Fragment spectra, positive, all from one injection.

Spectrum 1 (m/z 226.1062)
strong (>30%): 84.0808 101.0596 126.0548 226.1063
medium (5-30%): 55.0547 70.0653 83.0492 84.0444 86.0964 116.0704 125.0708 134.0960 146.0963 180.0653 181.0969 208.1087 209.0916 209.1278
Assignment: Assigned ions: 126.0548 C6H8NO2+, 101.0596 C5H9O2+, 84.0808 C5H10N+, 55.0547 C4H7+. The ion is C11H16NO4+. (p = 0.92). tR 33 s.
Candidates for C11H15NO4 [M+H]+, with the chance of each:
5-(3-hydroxy-2-methyl-4-oxo-1-pyridinyl)pentanoic acid, Cc1c(O)c(=O)ccn1CCCCC(=O)O (0.26)
not listed (0.74)

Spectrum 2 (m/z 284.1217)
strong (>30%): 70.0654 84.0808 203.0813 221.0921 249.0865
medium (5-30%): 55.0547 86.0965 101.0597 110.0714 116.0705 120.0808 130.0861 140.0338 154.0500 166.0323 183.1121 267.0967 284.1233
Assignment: Main product ions: 249.0865 C12H13N2O4+, 221.0921 C11H13N2O3+, 84.0808 C5H10N+. The ion is C12H18N3O5+. Likely class: Carboxylic acids and derivatives. (p = 0.95). tR 51 s.

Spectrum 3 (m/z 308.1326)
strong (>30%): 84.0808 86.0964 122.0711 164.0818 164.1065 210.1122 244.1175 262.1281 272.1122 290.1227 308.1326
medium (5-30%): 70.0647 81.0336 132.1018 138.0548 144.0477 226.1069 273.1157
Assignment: Main product ions: 290.1227 C12H20NO7+, 272.1122 C12H18NO6+, 244.1175 C11H18NO5+. C12H22NO8+; most likely C12H21NO8 as [M+H]+. No structure assigned. Likely class: Carboxylic acids and derivatives. (p = 0.97). tR 25 s.
Candidates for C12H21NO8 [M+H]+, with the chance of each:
CC(C)CC(NC(=O)C1OC(O)C(O)C(O)C1O)C(=O)O (in silico) (0.14)
CCC(C)C(NC(=O)C1OC(O)C(O)C(O)C1O)C(=O)O (in silico) (0.03)
not listed (0.83)

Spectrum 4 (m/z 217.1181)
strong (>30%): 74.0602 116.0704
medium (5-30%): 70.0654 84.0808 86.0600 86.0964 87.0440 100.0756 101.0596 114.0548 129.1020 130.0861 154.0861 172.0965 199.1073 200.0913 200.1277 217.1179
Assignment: C9H17N2O4+; most likely C9H16N2O4 as [M+H]+. No structure assigned. Likely class: Carboxylic acids and derivatives. (p = 0.98). tR 23 s.
Candidates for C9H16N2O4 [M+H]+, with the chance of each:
H-thr-pro-oh, CC(O)C(N)C(=O)N1CCCC1C(=O)O (0.46)
not listed (0.54)

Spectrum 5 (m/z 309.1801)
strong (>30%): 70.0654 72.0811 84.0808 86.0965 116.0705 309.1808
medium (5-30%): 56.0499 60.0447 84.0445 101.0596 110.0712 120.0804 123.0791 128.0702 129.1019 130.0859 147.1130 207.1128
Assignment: The ion is C16H25N2O4+. (p = 0.98). tR 46 s.

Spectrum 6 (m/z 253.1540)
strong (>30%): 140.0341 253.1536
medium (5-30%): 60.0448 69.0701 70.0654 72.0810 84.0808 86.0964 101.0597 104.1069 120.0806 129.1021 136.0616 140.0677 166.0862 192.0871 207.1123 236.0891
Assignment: Tentative composition C13H21N2O3+. This ion alone may not settle the call. (p = 0.72). tR 56 s.

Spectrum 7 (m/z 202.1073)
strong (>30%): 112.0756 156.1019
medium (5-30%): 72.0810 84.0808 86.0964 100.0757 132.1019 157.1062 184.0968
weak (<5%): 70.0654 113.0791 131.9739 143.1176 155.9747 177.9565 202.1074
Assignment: C9H16NO4+; most likely C9H15NO4 as [M+H]+. No structure assigned. Likely class: Carboxylic acids and derivatives. (p = 0.93). tR 50 s.

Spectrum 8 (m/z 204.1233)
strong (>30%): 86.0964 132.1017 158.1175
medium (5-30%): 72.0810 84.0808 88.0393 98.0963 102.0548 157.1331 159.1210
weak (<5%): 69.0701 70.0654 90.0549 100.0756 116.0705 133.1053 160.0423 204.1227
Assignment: Assigned ions: 158.1175 C8H16NO2+, 132.1017 C6H14NO2+, 102.0548 C4H8NO2+, 86.0964 C5H12N+. The ion is C9H18NO4+. Likely class: Carboxylic acids and derivatives. (p = 1.00). tR 33 s.

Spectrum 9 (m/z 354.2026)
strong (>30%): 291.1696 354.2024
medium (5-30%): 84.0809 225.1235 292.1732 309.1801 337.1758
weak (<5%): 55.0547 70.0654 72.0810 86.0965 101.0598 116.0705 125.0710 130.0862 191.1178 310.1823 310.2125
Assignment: Tentative composition C17H28N3O5+. (p = 0.64). tR 36 s.

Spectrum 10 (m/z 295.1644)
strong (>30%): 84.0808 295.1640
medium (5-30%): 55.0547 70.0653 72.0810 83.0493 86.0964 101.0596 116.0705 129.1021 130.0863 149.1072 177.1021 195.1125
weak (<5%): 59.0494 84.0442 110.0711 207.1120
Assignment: Tentative composition C15H23N2O4+. (p = 0.78). tR 44 s.

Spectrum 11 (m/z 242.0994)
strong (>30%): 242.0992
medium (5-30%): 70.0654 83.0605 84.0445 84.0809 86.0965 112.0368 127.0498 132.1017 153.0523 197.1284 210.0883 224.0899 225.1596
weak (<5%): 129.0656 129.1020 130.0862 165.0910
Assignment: Main product ions: 224.0899 C9H15NNaO4+, 112.0368 C3H7NNaO2+, 86.0965 C5H12N+, 84.0809 C5H10N+. C9H17NNaO5+; most likely C9H17NO5 as [M+Na]+. No structure assigned. (p = 0.98). tR 36 s.
Candidates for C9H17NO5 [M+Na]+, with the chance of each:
pantothenic acid, CC(C)(CO)C(O)C(=O)NCCC(=O)O (0.18)
not listed (0.82)

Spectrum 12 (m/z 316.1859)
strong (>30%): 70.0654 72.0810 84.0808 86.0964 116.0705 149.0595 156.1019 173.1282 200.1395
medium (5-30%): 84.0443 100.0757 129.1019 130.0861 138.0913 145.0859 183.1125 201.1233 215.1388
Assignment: Assigned ions: 116.0705 C5H10NO2+, 86.0964 C5H12N+, 84.0808 C5H10N+, 70.0654 C4H8N+. C14H26N3O5+; most likely C14H25N3O5 as [M+H]+. No structure assigned. (p = 0.99). tR 37 s.
Candidates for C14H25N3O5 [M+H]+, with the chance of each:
Thr-Val-Pro, CC(C)C(NC(=O)C(N)C(C)O)C(=O)N1CCCC1C(=O)O (0.09)
Val-Thr-Pro, CC(C)C(N)C(=O)NC(C(=O)N1CCCC1C(=O)O)C(C)O (0.03)
not listed (0.88)

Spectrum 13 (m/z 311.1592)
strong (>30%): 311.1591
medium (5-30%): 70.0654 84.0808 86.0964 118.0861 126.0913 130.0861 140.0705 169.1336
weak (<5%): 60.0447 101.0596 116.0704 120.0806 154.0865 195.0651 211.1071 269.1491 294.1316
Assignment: Fragment formulas: 140.0705 C7H10NO2+, 86.0964 C5H12N+, 84.0808 C5H10N+, 70.0654 C4H8N+. Tentative composition C15H23N2O5+. (p = 0.72). tR 57 s.

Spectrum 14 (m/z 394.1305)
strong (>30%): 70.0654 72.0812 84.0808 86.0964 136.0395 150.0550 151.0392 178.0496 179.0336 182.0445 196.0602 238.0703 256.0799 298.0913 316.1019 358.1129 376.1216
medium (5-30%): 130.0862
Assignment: C15H24NO11+; most likely C15H23NO11 as [M+H]+. No structure assigned. (p = 0.97). tR 53 s.
Candidates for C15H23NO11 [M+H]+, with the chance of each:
CC(=O)NC1C(O)CC(O)(C(=O)O)OC1C(OC(C)=O)C(O)COC(C)=O (0.24)
CC(=O)NC1C(O)CC(O)(C(=O)O)OC1C(O)C(COC(C)=O)OC(C)=O (0.07)
CC(=O)NC(C(O)CC(=O)C(=O)O)C(O)C(OC(C)=O)C(O)COC(C)=O (0.04)
not listed (0.65)

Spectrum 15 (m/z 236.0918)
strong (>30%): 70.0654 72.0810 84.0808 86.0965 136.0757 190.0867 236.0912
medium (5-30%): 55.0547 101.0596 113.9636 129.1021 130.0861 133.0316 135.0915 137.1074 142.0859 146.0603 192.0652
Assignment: C12H14NO4+; most likely C12H13NO4 as [M+H]+. No structure assigned. (p = 0.80). tR 34 s.

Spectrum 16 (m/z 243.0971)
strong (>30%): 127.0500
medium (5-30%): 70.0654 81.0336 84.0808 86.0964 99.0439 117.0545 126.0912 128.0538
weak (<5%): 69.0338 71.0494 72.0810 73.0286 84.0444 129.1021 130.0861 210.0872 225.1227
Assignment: Level 3: C10H14N2O5 | [M+H]+ | Thymidine or isomer | C1(n2cc(C)c(=O)[nH]c2=O)CC(O)C(CO)O1. Class: Pyrimidine nucleosides. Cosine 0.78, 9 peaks. tR 31 s.

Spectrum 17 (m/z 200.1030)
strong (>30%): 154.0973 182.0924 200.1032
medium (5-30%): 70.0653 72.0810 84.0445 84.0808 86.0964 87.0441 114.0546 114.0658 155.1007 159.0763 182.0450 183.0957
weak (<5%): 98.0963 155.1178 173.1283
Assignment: Fragments: 182.0924 C8H12N3O2+, 154.0973 C7H12N3O+. The ion is C8H14N3O3+. (p = 0.99). tR 23 s.

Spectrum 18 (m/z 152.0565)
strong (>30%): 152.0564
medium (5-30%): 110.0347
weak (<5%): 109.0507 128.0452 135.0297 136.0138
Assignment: The ion is C5H6N5O+. Likely class: Imidazopyrimidines. (p = 1.00). tR 24 s.

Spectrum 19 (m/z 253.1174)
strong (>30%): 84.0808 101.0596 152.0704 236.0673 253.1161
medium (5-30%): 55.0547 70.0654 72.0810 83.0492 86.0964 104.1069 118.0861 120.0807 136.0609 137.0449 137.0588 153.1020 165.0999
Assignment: C12H17N2O4+; most likely C12H16N2O4 as [M+H]+. No structure assigned. (p = 0.89). tR 31 s.
Candidates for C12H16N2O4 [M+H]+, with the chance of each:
CC(N)C(=O)NC(Cc1ccc(O)cc1)C(=O)O (0.06)
CC(C)C(NC(=O)c1cc(N)ccc1O)C(=O)O (in silico) (0.06)
not listed (0.88)

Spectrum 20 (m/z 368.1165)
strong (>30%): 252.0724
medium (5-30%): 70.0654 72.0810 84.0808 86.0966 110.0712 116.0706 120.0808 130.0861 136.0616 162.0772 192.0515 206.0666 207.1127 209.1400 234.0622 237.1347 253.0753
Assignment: Fragment formulas: 252.0724 C9H10N5O4+, 207.1127 C11H15N2O2+, 136.0616 C5H6N5+, 110.0712 C5H8N3+, 84.0808 C5H10N+, 70.0654 C4H8N+. C14H18N5O7+; most likely C14H17N5O7 as [M+H]+. No structure assigned. Likely class: Purine nucleosides. (p = 0.97). tR 48 s.
Candidates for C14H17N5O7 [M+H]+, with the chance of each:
O=C(O)CC(Nc1ncnc2c1ncn2C1CC(O)C(CO)O1)C(=O)O (in silico) (0.22)
not listed (0.78)

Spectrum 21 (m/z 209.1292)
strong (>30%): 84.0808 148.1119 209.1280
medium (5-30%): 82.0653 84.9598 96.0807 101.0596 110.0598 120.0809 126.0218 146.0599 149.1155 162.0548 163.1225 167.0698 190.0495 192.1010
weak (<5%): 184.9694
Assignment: The ion is C11H17N2O2+. (p = 0.95). tR 45 s.

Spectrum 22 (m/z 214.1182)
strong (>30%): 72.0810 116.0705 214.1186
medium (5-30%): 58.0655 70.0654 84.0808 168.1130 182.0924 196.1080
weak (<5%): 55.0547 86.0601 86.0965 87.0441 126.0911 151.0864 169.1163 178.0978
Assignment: C9H16N3O3+; most likely C9H15N3O3 as [M+H]+. No structure assigned. Likely class: Carboxylic acids and derivatives. (p = 0.90). tR 28 s.
Candidates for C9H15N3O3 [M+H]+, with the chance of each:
CC(C)C(NC(=O)C=CC(=N)N)C(=O)O (in silico) (0.10)
not listed (0.90)

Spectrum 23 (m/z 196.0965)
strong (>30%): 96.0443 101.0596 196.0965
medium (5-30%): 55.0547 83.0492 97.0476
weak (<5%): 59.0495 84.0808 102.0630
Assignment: The ion is C10H14NO3+. (p = 0.99). tR 27 s.
Candidates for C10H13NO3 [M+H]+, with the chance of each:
5-(4-oxo-1-pyridinyl)pentanoic acid, O=C(O)CCCCn1ccc(=O)cc1 (0.14)
O=C([O-])CCCC[n+]1cccc(O)c1 (in silico) (0.03)
not listed (0.83)

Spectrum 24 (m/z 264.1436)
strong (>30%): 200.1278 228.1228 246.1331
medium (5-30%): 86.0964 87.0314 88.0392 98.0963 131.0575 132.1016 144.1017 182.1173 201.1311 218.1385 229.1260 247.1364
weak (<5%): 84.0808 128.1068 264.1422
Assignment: Level 3: related to the [M+H]+ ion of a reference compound, CC(C)(C)C(N)C(=O)OCC(=O)C(O)C(O)C(O)CO, with -CH2O (-30.0106 Da). 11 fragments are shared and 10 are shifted. Ion C11H22NO6+, neutral C11H21NO6. The scaffold is a hypothesis. tR 22 s.

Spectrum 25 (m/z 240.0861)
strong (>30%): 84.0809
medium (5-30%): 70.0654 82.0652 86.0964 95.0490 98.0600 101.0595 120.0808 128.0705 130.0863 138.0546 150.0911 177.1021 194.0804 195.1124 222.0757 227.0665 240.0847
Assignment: Assigned ions: 128.0705 C6H10NO2+, 84.0809 C5H10N+. C11H14NO5+; most likely C11H13NO5 as [M+H]+. No structure assigned. (p = 0.91). tR 51 s.

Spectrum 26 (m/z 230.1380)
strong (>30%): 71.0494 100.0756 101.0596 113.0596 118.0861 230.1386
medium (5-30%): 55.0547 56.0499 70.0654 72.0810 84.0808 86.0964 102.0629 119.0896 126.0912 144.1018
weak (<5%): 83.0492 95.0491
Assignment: C11H20NO4+; most likely C11H19NO4 as [M+H]+. No structure assigned. (p = 0.91). tR 27 s.
Candidates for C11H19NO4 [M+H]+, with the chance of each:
3-methyl-2-(5-oxohexanoylamino)butanoic acid, CC(=O)CCCC(=O)NC(C(=O)O)C(C)C (0.26)
CCCC(=O)CC(=O)NC(C(=O)O)C(C)C (in silico) (0.04)
not listed (0.70)

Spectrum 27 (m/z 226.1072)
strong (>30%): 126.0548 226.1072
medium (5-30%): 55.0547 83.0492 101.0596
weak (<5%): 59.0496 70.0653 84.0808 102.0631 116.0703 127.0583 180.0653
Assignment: C11H16NO4+; most likely C11H15NO4 as [M+H]+. No structure assigned. (p = 0.93). tR 53 s.
Candidates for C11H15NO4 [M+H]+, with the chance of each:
5-(3-hydroxy-2-methyl-4-oxo-1-pyridinyl)pentanoic acid, Cc1c(O)c(=O)ccn1CCCCC(=O)O (0.17)
Cc1cc(O)cc(=O)n1CCCCC(=O)O (in silico) (0.06)
not listed (0.77)

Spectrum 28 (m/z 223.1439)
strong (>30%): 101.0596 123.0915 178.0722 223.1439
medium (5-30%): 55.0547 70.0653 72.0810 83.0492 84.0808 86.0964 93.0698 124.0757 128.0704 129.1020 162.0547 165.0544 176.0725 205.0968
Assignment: Main product ions: 123.0915 C7H11N2+, 101.0596 C5H9O2+. The ion is C12H19N2O2+. (p = 0.95). tR 28 s.

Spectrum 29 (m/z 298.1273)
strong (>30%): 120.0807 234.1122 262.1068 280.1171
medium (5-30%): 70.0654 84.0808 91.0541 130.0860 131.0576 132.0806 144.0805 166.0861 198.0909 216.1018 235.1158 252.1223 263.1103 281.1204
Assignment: Fragments: 280.1171 C14H18NO5+, 262.1068 C14H16NO4+, 234.1122 C13H16NO3+, 166.0861 C9H12NO2+, 132.0806 C9H10N+, 84.0808 C5H10N+. C14H20NO6+; most likely C14H19NO6 as [M+H]+. No structure assigned. Likely class: Carboxylic acids and derivatives. (p = 0.96). tR 43 s.
Candidates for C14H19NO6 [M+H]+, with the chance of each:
O=C(O)C(Cc1ccccc1)NCC1(O)OCC(O)C1O (0.24)
O=C(O)C(Cc1ccccc1)NCC(=O)C(O)C(O)CO (0.19)
not listed (0.57)

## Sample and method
Species: Mus musculus
Instrument: Q Exactive
Study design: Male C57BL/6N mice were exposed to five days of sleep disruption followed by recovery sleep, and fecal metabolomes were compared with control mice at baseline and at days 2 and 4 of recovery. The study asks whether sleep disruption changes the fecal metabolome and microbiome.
Strain: C57BL/6N
Method: C18 UHPLC, Q Exactive, positive mode
Material: feces
Project: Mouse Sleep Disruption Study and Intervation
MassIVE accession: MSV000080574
